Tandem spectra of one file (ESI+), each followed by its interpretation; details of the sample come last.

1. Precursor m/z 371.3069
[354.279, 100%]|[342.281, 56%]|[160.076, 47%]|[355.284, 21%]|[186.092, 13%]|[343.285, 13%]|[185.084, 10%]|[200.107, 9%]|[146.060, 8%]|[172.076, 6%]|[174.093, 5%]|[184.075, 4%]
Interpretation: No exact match. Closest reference: 5-Nonyloxytryptamine, CCCCCCCCCOc1ccc2[nH]cc(CCN)c2c1 ([M+H]+ 303.2431), shifted by +68.0626 (+C5H8). Formula C24H38N2O, [M+H]+. Treat the relationship as a lead only. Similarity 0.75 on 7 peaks. Eluted at 398 s.
Annotated peaks: 160.076 = C10H10NO+; 342.281 = C23H36NO+ (loss of CH3N); 354.279 = C24H36NO+ (loss of NH3)

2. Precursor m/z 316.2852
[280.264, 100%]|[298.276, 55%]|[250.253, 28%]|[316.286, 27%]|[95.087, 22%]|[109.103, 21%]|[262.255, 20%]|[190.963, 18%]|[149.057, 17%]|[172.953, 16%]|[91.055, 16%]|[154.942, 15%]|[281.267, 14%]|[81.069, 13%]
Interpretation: Composition C18H38NO3+; not identified further. Estimated probability 0.98. Eluted at 374 s.
Annotated peaks: 91.055 = C7H7+; 95.087 = C7H11+; 250.253 = C17H32N+ (loss of CH6O3); 280.264 = C18H34NO+ (loss of 2 H2O); 298.276 = C18H36NO2+ (loss of H2O); 316.286 = C18H38NO3+ (precursor)

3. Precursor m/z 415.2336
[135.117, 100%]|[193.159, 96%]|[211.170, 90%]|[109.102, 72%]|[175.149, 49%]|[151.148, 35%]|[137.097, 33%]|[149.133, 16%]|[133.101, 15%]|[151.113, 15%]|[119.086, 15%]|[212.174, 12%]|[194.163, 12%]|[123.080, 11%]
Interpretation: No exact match. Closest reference: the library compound, CC1=C(CCC(C)OC2OC(CO)C(O)C(O)C2O)C(C)(C)CC(=O)C1 ([M+H]+ 373.2221), shifted by +42.0106 (+C2H2O). That gives C21H34O8 ([M+H]+). Eluted at 281 s.
Annotated peaks: 109.102 = C8H13+; 119.086 = C9H11+; 123.080 = C8H11O+; 133.101 = C10H13+; 135.117 = C10H15+; 137.097 = C9H13O+; 149.133 = C11H17+; 151.113 = C10H15O+; 151.148 = C11H19+; 175.149 = C13H19+; 193.159 = C13H21O+; 211.170 = C13H23O2+

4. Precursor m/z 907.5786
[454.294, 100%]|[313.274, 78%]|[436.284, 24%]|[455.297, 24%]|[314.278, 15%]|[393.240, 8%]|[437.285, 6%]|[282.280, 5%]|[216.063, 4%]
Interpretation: Composition C42H89N2O14P2+; not identified further. Likely class: Glycerophospholipids. Estimated probability 1.00. Eluted at 419 s.
Annotated peaks: 216.063 = C5H15NO6P+; 282.280 = C18H36NO+; 313.274 = C19H37O3+; 436.284 = C21H43NO6P+; 454.294 = C21H45NO7P+

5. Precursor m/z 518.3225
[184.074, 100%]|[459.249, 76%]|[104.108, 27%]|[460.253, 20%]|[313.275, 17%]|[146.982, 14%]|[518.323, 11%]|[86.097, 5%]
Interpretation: Composition C24H50NNaO7P+; not identified further. Likely class: Glycerophospholipids. Estimated probability 1.00. Eluted at 424 s.
Annotated peaks: 86.097 = C5H12N+; 104.108 = C5H14NO+; 146.982 = C2H5NaO4P+; 313.275 = C19H37O3+; 459.249 = C21H41NaO7P+ (loss of C3H9N); 518.323 = C24H50NNaO7P+ (precursor)

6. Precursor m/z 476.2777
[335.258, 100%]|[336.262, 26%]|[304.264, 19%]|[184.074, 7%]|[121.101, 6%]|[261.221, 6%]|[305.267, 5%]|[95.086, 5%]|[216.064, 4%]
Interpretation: Composition C23H43NO7P+; not identified further. Likely class: Glycerophospholipids. Estimated probability 1.00. Eluted at 389 s.
Annotated peaks: 95.086 = C7H11+; 121.101 = C9H13+; 184.074 = C5H15NO4P+; 216.064 = C5H15NO6P+; 304.264 = C20H34NO+; 335.258 = C21H35O3+

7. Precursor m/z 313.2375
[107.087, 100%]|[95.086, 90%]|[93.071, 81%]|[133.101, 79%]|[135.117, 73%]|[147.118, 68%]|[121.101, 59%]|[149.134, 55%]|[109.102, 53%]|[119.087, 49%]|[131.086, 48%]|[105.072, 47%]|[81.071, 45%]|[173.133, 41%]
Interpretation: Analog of Prostaglandin D1 Alcohol (CCCCCC(O)C=CC1C(=O)CC(O)C1CCCCCCCO); mass difference -28.0313, -C2H4. Likely C18H32O4, observed as [M+H]+. Treat the relationship as a lead only. Eluted at 361 s.
Annotated peaks: 93.071 = C7H9+; 95.086 = C7H11+; 107.087 = C8H11+; 109.102 = C8H13+; 121.101 = C9H13+; 131.086 = C10H11+; 133.101 = C10H13+; 135.117 = C10H15+; 147.118 = C11H15+; 149.134 = C11H17+

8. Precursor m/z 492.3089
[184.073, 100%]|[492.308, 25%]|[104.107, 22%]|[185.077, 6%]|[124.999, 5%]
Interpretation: Lipid: LPC 16:2 (C24H46NO7P, [M+H]+). The chain is known only by its carbons and double bonds. Eluted at 377 s.
Annotated peaks: 104.107 = C5H14NO+; 124.999 = C2H6O4P+; 184.073 = C5H15NO4P+; 492.308 = C24H47NO7P+ (precursor)

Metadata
Source given for the study: food metagenome
MS platform: maXis
Study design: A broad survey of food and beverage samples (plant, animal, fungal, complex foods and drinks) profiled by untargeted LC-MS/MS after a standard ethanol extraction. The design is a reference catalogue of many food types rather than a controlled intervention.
Extract: ethanol-water (19:1)
Method: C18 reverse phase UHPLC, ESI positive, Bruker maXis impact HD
Food category: food_source_plant
Material: Walnuts
Setting: solid material, frozen
Project: GFOP - Food - Beverage - Data set 1
